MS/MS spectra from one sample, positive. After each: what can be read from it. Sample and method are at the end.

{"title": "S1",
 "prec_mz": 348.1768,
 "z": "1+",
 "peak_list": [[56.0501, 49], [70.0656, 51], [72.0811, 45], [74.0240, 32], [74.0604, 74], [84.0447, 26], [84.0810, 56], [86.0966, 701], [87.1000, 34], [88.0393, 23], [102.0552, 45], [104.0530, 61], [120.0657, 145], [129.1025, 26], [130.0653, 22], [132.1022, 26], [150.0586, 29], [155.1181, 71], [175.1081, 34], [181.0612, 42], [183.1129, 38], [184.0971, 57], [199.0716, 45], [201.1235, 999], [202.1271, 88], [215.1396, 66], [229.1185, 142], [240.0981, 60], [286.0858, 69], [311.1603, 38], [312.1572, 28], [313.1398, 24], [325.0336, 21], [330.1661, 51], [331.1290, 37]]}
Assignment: C14H26N3O7+; most likely C14H25N3O7 as [M+H]+. No structure assigned. Estimated probability 0.97. Retention time: 0.7 min.
Annotated peaks: 56.0501 C3H6N+; 70.0656 C4H8N+; 72.0811 C4H10N+; 74.0604 C3H8NO+; 84.0810 C5H10N+; 86.0966 C5H12N+; 102.0552 C4H8NO2+; 120.0657 C4H10NO3+; 155.1181 C8H15N2O+; 181.0612 C8H9N2O3+; 184.0971 C9H14NO3+; 199.0716 C8H11N2O4+; 201.1235 C9H17N2O3+; 215.1396 C10H19N2O3+; 229.1185 C10H17N2O4+; 330.1661 C14H24N3O6+ loss of H2O
Ranked candidates for C14H25N3O7 [M+H]+: Asp-Leu-Thr, CC(C)CC(NC(=O)C(N)CC(=O)O)C(=O)NC(C(=O)O)C(C)O: 20%; Asp-Ile-Thr, CCC(C)C(NC(=O)C(N)CC(=O)O)C(=O)NC(C(=O)O)C(C)O: 13%; not listed: 67%

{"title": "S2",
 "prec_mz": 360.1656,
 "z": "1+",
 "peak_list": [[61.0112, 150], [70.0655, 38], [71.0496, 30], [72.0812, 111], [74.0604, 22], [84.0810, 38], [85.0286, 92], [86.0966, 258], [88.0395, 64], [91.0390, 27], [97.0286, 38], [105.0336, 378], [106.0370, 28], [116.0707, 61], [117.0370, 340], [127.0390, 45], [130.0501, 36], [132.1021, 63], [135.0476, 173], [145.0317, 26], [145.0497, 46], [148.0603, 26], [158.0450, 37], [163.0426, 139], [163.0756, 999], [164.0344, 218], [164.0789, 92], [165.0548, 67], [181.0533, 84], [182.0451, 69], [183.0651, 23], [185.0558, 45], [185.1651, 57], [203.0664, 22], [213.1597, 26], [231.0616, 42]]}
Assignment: The ion is C16H26NO8+. Estimated probability 0.99. Retention time: 0.7 min.
Annotated peaks: 85.0286 C4H5O2+; 105.0336 C7H5O+; 127.0390 C6H7O3+; 145.0497 C6H9O4+; 163.0756 C10H11O2+; 164.0344 C8H6NO3+; 165.0548 C9H9O3+; 182.0451 C8H8NO4+

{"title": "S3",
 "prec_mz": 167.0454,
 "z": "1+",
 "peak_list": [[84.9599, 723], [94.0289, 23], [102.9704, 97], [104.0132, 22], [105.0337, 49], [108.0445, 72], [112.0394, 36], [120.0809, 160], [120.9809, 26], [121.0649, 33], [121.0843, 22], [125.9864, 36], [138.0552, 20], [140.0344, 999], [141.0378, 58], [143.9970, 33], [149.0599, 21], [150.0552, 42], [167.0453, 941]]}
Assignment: C7H7N2O3+; most likely C7H6N2O3 as [M+H]+. No structure assigned. Class: Pyridines and derivatives. Estimated probability 0.98. Retention time: 0.7 min.
Annotated peaks: 108.0445 C6H6NO+ loss of CHNO2; 140.0344 C6H6NO3+ loss of HCN; 167.0453 C7H7N2O3+ (precursor)
Ranked candidates for C7H6N2O3 [M+H]+: 6-carbamoylpyridine-2-carboxylic acid, NC(=O)c1cccc(C(=O)O)n1: 12%; 2-carbamoylpyridine-4-carboxylic acid, NC(=O)c1cc(C(=O)O)ccn1: 8%; not listed: 80%

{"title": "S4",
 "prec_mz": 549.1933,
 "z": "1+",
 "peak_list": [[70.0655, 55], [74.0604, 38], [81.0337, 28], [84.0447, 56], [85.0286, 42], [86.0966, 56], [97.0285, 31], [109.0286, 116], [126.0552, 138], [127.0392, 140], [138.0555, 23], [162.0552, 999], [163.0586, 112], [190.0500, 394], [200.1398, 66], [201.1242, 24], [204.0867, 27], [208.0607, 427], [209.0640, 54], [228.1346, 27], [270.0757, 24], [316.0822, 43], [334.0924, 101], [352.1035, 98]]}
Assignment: C22H33N2O14+; most likely C22H29NO14 as [M+NH4]+. No structure assigned. Estimated probability 0.98. Retention time: 0.8 min.
Annotated peaks: 70.0655 C4H8N+; 84.0447 C4H6NO+; 85.0286 C4H5O2+; 86.0966 C5H12N+; 109.0286 C6H5O2+; 126.0552 C6H8NO2+; 127.0392 C6H7O3+; 162.0552 C9H8NO2+; 190.0500 C10H8NO3+; 208.0607 C10H10NO4+; 352.1035 C16H18NO8+

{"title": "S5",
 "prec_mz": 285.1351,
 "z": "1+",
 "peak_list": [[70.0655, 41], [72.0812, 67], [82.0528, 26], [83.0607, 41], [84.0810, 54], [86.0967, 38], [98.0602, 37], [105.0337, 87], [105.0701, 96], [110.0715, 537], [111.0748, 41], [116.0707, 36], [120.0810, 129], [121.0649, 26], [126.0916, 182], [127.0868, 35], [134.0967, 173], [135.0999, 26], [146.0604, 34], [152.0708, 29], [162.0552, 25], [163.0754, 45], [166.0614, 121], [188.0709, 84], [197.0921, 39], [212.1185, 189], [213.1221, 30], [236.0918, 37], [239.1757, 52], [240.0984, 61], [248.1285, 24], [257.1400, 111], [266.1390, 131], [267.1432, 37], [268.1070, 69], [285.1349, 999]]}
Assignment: C15H17N4O2+; most likely C15H16N4O2 as [M+H]+. No structure assigned. Estimated probability 0.78. Retention time: 0.9 min.
Annotated peaks: 70.0655 C4H8N+; 72.0812 C4H10N+; 83.0607 C4H7N2+; 84.0810 C5H10N+; 86.0967 C5H12N+; 98.0602 C5H8NO+; 105.0337 C7H5O+; 105.0701 C8H9+; 110.0715 C5H8N3+; 116.0707 C5H10NO2+; 120.0810 C8H10N+; 121.0649 C8H9O+; 126.0916 C7H12NO+; 127.0868 C6H11N2O+; 134.0967 C9H12N+; 146.0604 C9H8NO+; 152.0708 C8H10NO2+; 162.0552 C9H8NO2+; 163.0754 C10H11O2+; 166.0614 C7H8N3O2+; 188.0709 C11H10NO2+ loss of C4H7N3; 212.1185 C13H14N3+ loss of C2H3NO2; 257.1400 C14H17N4O+ loss of CO; 285.1349 C15H17N4O2+ (precursor)
Ranked candidates: CYCLO(-HIS-PHE), O=C1NC(Cc2cnc[nH]2)C(=O)NC1Cc1ccccc1 as [M+H]+: 45%; Phe-his, NC(Cc1ccccc1)C(=O)NC(Cc1cnc[nH]1)C(=O)O as [M+H-H2O]+: 7%; not listed: 48%

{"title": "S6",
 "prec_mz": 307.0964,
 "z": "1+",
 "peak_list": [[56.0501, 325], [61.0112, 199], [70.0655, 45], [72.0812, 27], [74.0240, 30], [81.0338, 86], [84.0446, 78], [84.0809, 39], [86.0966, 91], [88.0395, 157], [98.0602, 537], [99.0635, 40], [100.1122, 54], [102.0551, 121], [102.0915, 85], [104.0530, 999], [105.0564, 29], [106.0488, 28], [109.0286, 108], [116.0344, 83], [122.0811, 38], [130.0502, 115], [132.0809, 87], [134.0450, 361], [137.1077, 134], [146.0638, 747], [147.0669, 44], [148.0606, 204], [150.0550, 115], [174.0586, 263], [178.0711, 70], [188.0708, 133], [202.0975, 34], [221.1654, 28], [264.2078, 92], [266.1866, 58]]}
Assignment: C11H19N2O6S+; most likely C11H18N2O6S as [M+H]+. No structure assigned. Class: Carboxylic acids and derivatives. Estimated probability 0.95. Retention time: 0.9 min.
Annotated peaks: 56.0501 C3H6N+; 61.0112 C2H5S+; 70.0655 C4H8N+; 81.0338 C5H5O+; 84.0446 C4H6NO+; 86.0966 C5H12N+; 88.0395 C3H6NO2+; 98.0602 C5H8NO+; 100.1122 C6H14N+; 102.0551 C4H8NO2+; 102.0915 C5H12NO+; 104.0530 C4H10NS+; 109.0286 C6H5O2+; 116.0344 C4H6NO3+; 130.0502 C5H8NO3+; 132.0809 C9H10N+; 134.0450 C4H8NO4+; 137.1077 C8H13N2+; 146.0638 C6H12NOS+; 148.0606 C5H10NO4+; 150.0550 C8H8NO2+; 174.0586 C7H12NO2S+; 178.0711 C6H12NO5+
Ranked candidates for C11H18N2O6S [M+H]+: CSCCC(NC(C)=O)C(=O)NC(CC(=O)O)C(=O)O (in silico): 23%; not listed: 77%

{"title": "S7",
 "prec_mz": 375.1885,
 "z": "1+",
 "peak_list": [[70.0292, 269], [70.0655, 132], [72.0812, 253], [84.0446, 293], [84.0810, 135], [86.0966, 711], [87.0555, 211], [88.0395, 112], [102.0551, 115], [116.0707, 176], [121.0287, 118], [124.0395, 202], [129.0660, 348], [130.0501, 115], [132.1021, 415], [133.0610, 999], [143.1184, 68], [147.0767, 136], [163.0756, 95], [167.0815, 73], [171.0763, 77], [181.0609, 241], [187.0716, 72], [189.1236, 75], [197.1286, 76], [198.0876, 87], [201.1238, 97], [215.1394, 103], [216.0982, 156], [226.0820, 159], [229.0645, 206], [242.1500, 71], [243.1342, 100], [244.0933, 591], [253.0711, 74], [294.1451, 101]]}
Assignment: C15H27N4O7+; most likely C15H26N4O7 as [M+H]+. No structure assigned. Estimated probability 0.97. Retention time: 0.9 min.
Annotated peaks: 70.0292 C3H4NO+; 70.0655 C4H8N+; 72.0812 C4H10N+; 84.0446 C4H6NO+; 84.0810 C5H10N+; 86.0966 C5H12N+; 87.0555 C3H7N2O+; 88.0395 C3H6NO2+; 102.0551 C4H8NO2+; 116.0707 C5H10NO2+; 121.0287 C7H5O2+; 124.0395 C6H6NO2+; 129.0660 C5H9N2O2+; 130.0501 C5H8NO3+; 132.1021 C6H14NO2+; 133.0610 C4H9N2O3+; 143.1184 C7H15N2O+; 147.0767 C5H11N2O3+; 163.0756 C10H11O2+; 167.0815 C8H11N2O2+; 171.0763 C7H11N2O3+; 181.0609 C8H9N2O3+; 187.0716 C7H11N2O4+; 189.1236 C8H17N2O3+; 197.1286 C10H17N2O2+; 198.0876 C8H12N3O3+; 201.1238 C9H17N2O3+; 215.1394 C10H19N2O3+; 216.0982 C8H14N3O4+; 226.0820 C9H12N3O4+; 242.1500 C11H20N3O3+; 243.1342 C11H19N2O4+; 244.0933 C9H14N3O5+; 253.0711 C12H13O6+; 294.1451 C14H20N3O4+ loss of CH7NO3

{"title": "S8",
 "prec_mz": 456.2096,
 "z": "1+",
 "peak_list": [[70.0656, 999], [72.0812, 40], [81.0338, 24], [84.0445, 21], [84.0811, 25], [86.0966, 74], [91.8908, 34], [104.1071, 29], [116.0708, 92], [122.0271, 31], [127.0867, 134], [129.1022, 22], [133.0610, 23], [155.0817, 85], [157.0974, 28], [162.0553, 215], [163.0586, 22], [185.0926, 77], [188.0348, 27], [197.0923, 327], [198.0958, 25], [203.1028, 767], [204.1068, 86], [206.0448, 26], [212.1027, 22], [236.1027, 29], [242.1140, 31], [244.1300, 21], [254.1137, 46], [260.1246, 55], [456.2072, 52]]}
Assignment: C19H30N5O8+; most likely C19H29N5O8 as [M+H]+. No structure assigned. Class: Polypeptides. Estimated probability 0.97. Retention time: 0.9 min.
Annotated peaks: 70.0656 C4H8N+; 72.0812 C4H10N+; 86.0966 C5H12N+; 116.0708 C5H10NO2+; 127.0867 C6H11N2O+; 155.0817 C7H11N2O2+; 162.0553 C9H8NO2+; 185.0926 C8H13N2O3+; 197.0923 C9H13N2O3+; 203.1028 C8H15N2O4+; 254.1137 C11H16N3O4+; 260.1246 C10H18N3O5+; 456.2072 C19H30N5O8+ (precursor)
Ranked candidates for C19H29N5O8 [M+H]+: CC(=O)NCC(=O)N1CCCC1C(=O)NCC(=O)N1CCCC1C(=O)NC(CO)C(=O)O (in silico): 13%; not listed: 87%

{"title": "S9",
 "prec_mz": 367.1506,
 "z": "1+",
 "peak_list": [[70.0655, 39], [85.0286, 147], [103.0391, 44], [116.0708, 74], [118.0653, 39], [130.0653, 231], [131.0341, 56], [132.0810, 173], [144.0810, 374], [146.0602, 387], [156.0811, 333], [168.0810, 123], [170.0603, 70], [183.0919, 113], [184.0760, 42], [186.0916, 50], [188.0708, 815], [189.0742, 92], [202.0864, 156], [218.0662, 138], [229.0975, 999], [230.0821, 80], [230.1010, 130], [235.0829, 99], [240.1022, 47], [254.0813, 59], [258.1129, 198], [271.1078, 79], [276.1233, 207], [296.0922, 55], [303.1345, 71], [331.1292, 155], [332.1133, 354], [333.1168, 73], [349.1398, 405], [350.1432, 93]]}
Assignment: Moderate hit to 1-beta-D-Glucopyranosyl-L-tryptophan, NC(Cc1cn(C2OC(CO)C(O)C(O)C2O)c2ccccc12)C(=O)O; C17H22N2O7 as [M+H]+. The formula is firmer than the structure. Belongs to Nucleosides, nucleotides, and analogues > Nucleoside and nucleotide analogues. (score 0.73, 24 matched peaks). Retention time: 0.9 min.
Annotated peaks: 85.0286 C4H5O2+; 118.0653 C8H8N+; 130.0653 C9H8N+; 132.0810 C9H10N+; 144.0810 C10H10N+; 146.0602 C9H8NO+; 156.0811 C11H10N+; 168.0810 C12H10N+; 170.0603 C11H8NO+; 183.0919 C12H11N2+; 184.0760 C12H10NO+; 186.0916 C12H12NO+; 188.0708 C11H10NO2+; 202.0864 C12H12NO2+; 218.0662 C8H12NO6+; 229.0975 C13H13N2O2+; 230.0821 C13H12NO3+; 240.1022 C15H14NO2+; 258.1129 C15H16NO3+; 276.1233 C15H18NO4+ loss of C2H5NO3; 303.1345 C16H19N2O4+ loss of CH2O2 + H2O; 332.1133 C17H18NO6+ loss of H2O + NH3

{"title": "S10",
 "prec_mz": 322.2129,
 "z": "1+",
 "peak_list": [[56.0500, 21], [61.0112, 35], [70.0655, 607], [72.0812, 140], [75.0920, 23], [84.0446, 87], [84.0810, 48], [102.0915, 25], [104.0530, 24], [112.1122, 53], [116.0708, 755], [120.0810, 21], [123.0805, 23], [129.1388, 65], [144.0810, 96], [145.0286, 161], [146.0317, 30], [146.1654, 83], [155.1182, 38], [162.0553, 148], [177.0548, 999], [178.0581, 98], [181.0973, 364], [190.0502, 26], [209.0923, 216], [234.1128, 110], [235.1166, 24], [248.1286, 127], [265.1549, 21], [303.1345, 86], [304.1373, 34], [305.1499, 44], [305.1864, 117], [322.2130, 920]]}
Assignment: C17H28N3O3+; most likely C17H27N3O3 as [M+H]+. No structure assigned. Estimated probability 0.98. Retention time: 0.9 min.
Annotated peaks: 70.0655 C4H8N+; 72.0812 C4H10N+; 84.0446 C4H6NO+; 84.0810 C5H10N+; 112.1122 C7H14N+; 116.0708 C5H10NO2+; 129.1388 C7H17N2+; 144.0810 C10H10N+; 145.0286 C9H5O2+; 146.1654 C7H20N3+; 162.0553 C9H8NO2+; 177.0548 C10H9O3+; 181.0973 C9H13N2O2+; 209.0923 C10H13N2O3+; 234.1128 C13H16NO3+ loss of C4H12N2; 248.1286 C14H18NO3+ loss of C3H10N2; 305.1864 C17H25N2O3+ loss of NH3; 322.2130 C17H28N3O3+ (precursor)
Ranked candidates for C17H27N3O3 [M+H]+: COc1cc(C=CC(=O)NCCCCNCCCN)ccc1O: 26%; COc1cc(C=CC(=O)NCCCNCCCCN)ccc1O (in silico): 5%; not listed: 69%

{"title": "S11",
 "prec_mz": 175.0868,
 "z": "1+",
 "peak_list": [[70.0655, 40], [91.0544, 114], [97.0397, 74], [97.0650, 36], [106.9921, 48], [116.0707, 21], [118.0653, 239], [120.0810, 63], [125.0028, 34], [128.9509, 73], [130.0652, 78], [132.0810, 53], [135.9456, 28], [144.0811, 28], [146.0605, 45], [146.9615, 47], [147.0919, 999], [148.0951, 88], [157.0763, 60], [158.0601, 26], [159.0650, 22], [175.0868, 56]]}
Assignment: The ion is C10H11N2O+. Estimated probability 0.99. Retention time: 0.9 min.
Annotated peaks: 70.0655 C4H8N+; 91.0544 C7H7+ loss of C3H4N2O; 97.0397 C4H5N2O+ loss of C6H6; 118.0653 C8H8N+ loss of C2H3NO; 120.0810 C8H10N+ loss of C2HNO; 130.0652 C9H8N+ loss of CH3NO; 132.0810 C9H10N+ loss of HNCO; 146.0605 C9H8NO+ loss of CH3N; 147.0919 C9H11N2+ loss of CO; 157.0763 C10H9N2+ loss of H2O; 175.0868 C10H11N2O+ (precursor)

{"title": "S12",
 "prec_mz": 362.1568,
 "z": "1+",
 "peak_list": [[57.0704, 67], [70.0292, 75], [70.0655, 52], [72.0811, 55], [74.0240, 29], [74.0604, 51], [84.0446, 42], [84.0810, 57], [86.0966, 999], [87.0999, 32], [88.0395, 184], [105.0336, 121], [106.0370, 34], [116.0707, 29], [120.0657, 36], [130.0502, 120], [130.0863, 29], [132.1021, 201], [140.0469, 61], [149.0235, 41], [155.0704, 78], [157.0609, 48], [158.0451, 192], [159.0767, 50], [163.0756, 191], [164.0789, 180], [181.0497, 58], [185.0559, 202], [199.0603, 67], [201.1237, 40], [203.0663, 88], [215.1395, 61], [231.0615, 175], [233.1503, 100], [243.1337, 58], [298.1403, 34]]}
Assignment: C14H24N3O8+; most likely C14H23N3O8 as [M+H]+. No structure assigned. Estimated probability 0.97. Retention time: 0.9 min.
Annotated peaks: 57.0704 C4H9+; 70.0292 C3H4NO+; 70.0655 C4H8N+; 72.0811 C4H10N+; 74.0604 C3H8NO+; 84.0446 C4H6NO+; 84.0810 C5H10N+; 86.0966 C5H12N+; 88.0395 C3H6NO2+; 105.0336 C7H5O+; 130.0502 C5H8NO3+; 132.1021 C6H14NO2+; 149.0235 C8H5O3+; 155.0704 C8H11O3+; 157.0609 C6H9N2O3+; 158.0451 C6H8NO4+; 159.0767 C6H11N2O3+; 163.0756 C10H11O2+; 181.0497 C9H9O4+; 185.0559 C7H9N2O4+; 199.0603 C9H11O5+; 201.1237 C9H17N2O3+; 203.0663 C7H11N2O5+; 215.1395 C10H19N2O3+; 231.0615 C8H11N2O6+; 233.1503 C10H21N2O4+; 243.1337 C11H19N2O4+
Ranked candidates for C14H23N3O8 [M+H]+: Asp-Asp-Ile, CCC(C)C(NC(=O)C(CC(=O)O)NC(=O)C(N)CC(=O)O)C(=O)O: 10%; Asp-Asp-Leu, CC(C)CC(NC(=O)C(CC(=O)O)NC(=O)C(N)CC(=O)O)C(=O)O: 8%; not listed: 82%

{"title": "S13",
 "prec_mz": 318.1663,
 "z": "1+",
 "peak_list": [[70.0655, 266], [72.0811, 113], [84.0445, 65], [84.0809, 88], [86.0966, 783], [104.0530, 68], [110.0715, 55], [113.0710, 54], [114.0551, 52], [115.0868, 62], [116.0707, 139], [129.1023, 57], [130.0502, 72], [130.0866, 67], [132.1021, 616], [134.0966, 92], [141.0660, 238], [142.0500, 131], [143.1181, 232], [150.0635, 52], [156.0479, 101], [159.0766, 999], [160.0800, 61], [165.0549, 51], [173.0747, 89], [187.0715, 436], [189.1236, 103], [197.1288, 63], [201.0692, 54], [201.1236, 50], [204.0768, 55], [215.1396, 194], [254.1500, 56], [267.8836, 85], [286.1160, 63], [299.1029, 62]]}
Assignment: C13H24N3O6+; most likely C13H23N3O6 as [M+H]+. No structure assigned. Estimated probability 0.94. Retention time: 0.9 min.
Annotated peaks: 70.0655 C4H8N+; 72.0811 C4H10N+; 84.0445 C4H6NO+; 84.0809 C5H10N+; 86.0966 C5H12N+; 110.0715 C5H8N3+; 113.0710 C5H9N2O+; 114.0551 C5H8NO2+; 115.0868 C5H11N2O+; 116.0707 C5H10NO2+; 129.1023 C6H13N2O+; 130.0502 C5H8NO3+; 130.0866 C6H12NO2+; 132.1021 C6H14NO2+; 134.0966 C9H12N+; 141.0660 C6H9N2O2+; 142.0500 C6H8NO3+; 143.1181 C7H15N2O+; 159.0766 C6H11N2O3+; 165.0549 C9H9O3+; 187.0715 C7H11N2O4+; 189.1236 C8H17N2O3+; 197.1288 C10H17N2O2+; 201.1236 C9H17N2O3+; 204.0768 C10H10N3O2+; 215.1396 C10H19N2O3+; 254.1500 C12H20N3O3+ loss of CH2O2 + H2O
Ranked candidates for C13H23N3O6 [M+H]+: Glu-Gly-Ile, CCC(C)C(NC(=O)CNC(=O)C(N)CCC(=O)O)C(=O)O: 9%; Glu-Gly-Leu, CC(C)CC(NC(=O)CNC(=O)C(N)CCC(=O)O)C(=O)O: 4%; Gly-Glu-Ile, CCC(C)C(NC(=O)C(CCC(=O)O)NC(=O)CN)C(=O)O: 4%; Gly-Glu-Leu, CC(C)CC(NC(=O)C(CCC(=O)O)NC(=O)CN)C(=O)O: 3%; not listed: 80%

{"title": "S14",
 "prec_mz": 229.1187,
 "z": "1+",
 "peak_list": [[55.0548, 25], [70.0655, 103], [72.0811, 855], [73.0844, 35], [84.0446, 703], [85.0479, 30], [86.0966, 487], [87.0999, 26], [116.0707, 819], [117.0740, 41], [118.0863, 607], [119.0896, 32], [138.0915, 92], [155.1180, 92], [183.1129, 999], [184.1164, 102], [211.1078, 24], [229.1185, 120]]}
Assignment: The ion is C10H17N2O4+. Class: Carboxylic acids and derivatives. Estimated probability 1.00. Retention time: 0.9 min.
Annotated peaks: 70.0655 C4H8N+; 72.0811 C4H10N+; 84.0446 C4H6NO+; 86.0966 C5H12N+; 116.0707 C5H10NO2+; 118.0863 C5H12NO2+; 138.0915 C8H12NO+ loss of C2H5NO3; 155.1180 C8H15N2O+ loss of C2H2O3; 183.1129 C9H15N2O2+ loss of CH2O2; 229.1185 C10H17N2O4+ (precursor)

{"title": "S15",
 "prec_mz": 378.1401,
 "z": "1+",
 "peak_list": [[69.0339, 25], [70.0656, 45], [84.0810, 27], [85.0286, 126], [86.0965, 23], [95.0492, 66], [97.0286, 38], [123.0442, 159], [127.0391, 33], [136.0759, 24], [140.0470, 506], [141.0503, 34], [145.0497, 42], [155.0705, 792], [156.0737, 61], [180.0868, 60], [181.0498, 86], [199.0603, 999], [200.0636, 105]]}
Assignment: [M+NH4]+ of C15H20O10: Glucosyringic acid, COc1cc(C(=O)O)cc(OC)c1OC1OC(CO)C(O)C(O)C1O, or an isomer much like it. Class: Tannins. Estimated probability 0.94. Retention time: 0.9 min.
Annotated peaks: 85.0286 C4H5O2+; 95.0492 C6H7O+; 123.0442 C7H7O2+; 140.0470 C7H8O3+•; 145.0497 C6H9O4+; 155.0705 C8H11O3+; 180.0868 C6H14NO5+; 181.0498 C9H9O4+; 199.0603 C9H11O5+
Ranked candidates for C15H20O10 [M+NH4]+: Glucosyringic acid, COc1cc(C(=O)O)cc(OC)c1OC1OC(CO)C(O)C(O)C1O: 40%; Benzoic acid + 1O, 2MeO, O-Hex, COc1cc(C(=O)OC2OC(CO)C(O)C(O)C2O)cc(OC)c1O: 12%; not listed: 48%

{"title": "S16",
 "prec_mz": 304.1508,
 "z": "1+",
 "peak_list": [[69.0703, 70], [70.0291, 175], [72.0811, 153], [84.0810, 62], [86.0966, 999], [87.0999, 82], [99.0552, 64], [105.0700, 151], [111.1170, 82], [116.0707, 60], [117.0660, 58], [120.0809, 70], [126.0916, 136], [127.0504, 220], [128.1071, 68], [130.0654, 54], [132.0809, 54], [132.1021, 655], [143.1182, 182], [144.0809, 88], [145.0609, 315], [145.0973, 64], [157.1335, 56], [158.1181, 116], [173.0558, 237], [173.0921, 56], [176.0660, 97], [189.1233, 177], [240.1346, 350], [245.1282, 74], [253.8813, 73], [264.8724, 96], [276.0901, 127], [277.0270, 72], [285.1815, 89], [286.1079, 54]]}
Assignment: C12H22N3O6+; most likely C12H21N3O6 as [M+H]+. No structure assigned. Estimated probability 0.94. Retention time: 0.9 min.
Annotated peaks: 69.0703 C5H9+; 70.0291 C3H4NO+; 72.0811 C4H10N+; 84.0810 C5H10N+; 86.0966 C5H12N+; 99.0552 C4H7N2O+; 105.0700 C8H9+; 111.1170 C8H15+; 116.0707 C5H10NO2+; 117.0660 C4H9N2O2+; 120.0809 C8H10N+; 126.0916 C7H12NO+; 127.0504 C5H7N2O2+; 128.1071 C7H14NO+; 130.0654 C9H8N+; 132.0809 C9H10N+; 132.1021 C6H14NO2+; 143.1182 C7H15N2O+; 144.0809 C10H10N+; 145.0609 C5H9N2O3+; 145.0973 C6H13N2O2+; 157.1335 C8H17N2O+; 158.1181 C8H16NO2+; 173.0558 C6H9N2O4+; 173.0921 C7H13N2O3+; 176.0660 C5H10N3O4+; 189.1233 C8H17N2O3+; 240.1346 C11H18N3O3+ loss of CH2O2 + H2O

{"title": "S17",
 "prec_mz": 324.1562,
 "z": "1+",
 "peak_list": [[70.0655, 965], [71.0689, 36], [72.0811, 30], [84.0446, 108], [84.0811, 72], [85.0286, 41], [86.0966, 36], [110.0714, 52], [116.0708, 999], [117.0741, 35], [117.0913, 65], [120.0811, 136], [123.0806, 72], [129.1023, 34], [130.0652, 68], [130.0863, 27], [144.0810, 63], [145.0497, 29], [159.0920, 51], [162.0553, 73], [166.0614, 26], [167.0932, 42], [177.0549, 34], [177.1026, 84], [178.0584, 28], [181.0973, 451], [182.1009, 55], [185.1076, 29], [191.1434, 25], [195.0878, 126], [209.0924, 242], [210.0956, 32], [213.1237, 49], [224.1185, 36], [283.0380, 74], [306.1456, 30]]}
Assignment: C15H22N3O5+; most likely C15H21N3O5 as [M+H]+. No structure assigned. Estimated probability 0.93. Retention time: 1.0 min.
Annotated peaks: 70.0655 C4H8N+; 84.0446 C4H6NO+; 84.0811 C5H10N+; 85.0286 C4H5O2+; 110.0714 C5H8N3+; 116.0708 C5H10NO2+; 117.0913 C6H13O2+; 120.0811 C8H10N+; 123.0806 C8H11O+; 130.0652 C9H8N+; 144.0810 C10H10N+; 159.0920 C10H11N2+; 162.0553 C9H8NO2+; 177.1026 C10H13N2O+; 181.0973 C9H13N2O2+; 209.0924 C10H13N2O3+; 213.1237 C10H17N2O3+
Ranked candidates: O=C1CCC(C(=O)N2CCCC2C(=O)N2CCCC2C(=O)O)N1 as [M+H]+ (in silico): 23%; Glu-Pro-Pro, NC(CCC(=O)O)C(=O)N1CCCC1C(=O)N1CCCC1C(=O)O as [M+H-H2O]+: 5%; not listed: 72%

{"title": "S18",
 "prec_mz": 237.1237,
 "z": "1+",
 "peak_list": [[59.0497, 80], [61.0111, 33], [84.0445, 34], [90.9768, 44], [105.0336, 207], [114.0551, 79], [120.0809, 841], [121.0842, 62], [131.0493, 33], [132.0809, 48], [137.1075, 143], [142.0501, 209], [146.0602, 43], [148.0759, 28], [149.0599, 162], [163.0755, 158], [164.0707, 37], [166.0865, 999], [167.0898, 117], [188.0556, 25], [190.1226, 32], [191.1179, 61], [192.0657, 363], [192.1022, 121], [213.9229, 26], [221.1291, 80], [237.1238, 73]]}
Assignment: Tentative: Ala-phe (C12H16N2O3, [M+H]+), C(=O)(NC(Cc1ccccc1)C(=O)O)C(C)N, or a close isomer. Class: Organic acids and derivatives > Carboxylic acids and derivatives. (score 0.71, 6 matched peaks). Retention time: 1.0 min.
Annotated peaks: 120.0809 C8H10N+; 131.0493 C9H7O+; 149.0599 C9H9O2+ loss of C3H8N2O; 166.0865 C9H12NO2+ loss of C3H5NO; 191.1179 C11H15N2O+ loss of CH2O2; 237.1238 C12H17N2O3+ (precursor)

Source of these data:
Organism: Mus musculus
MS platform: Q Exactive
Preparation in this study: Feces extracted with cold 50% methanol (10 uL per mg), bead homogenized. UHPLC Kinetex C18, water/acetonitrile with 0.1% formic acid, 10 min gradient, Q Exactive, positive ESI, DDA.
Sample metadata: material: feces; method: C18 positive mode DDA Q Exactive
Dataset: Maternal Infant Mouse Antibiotics
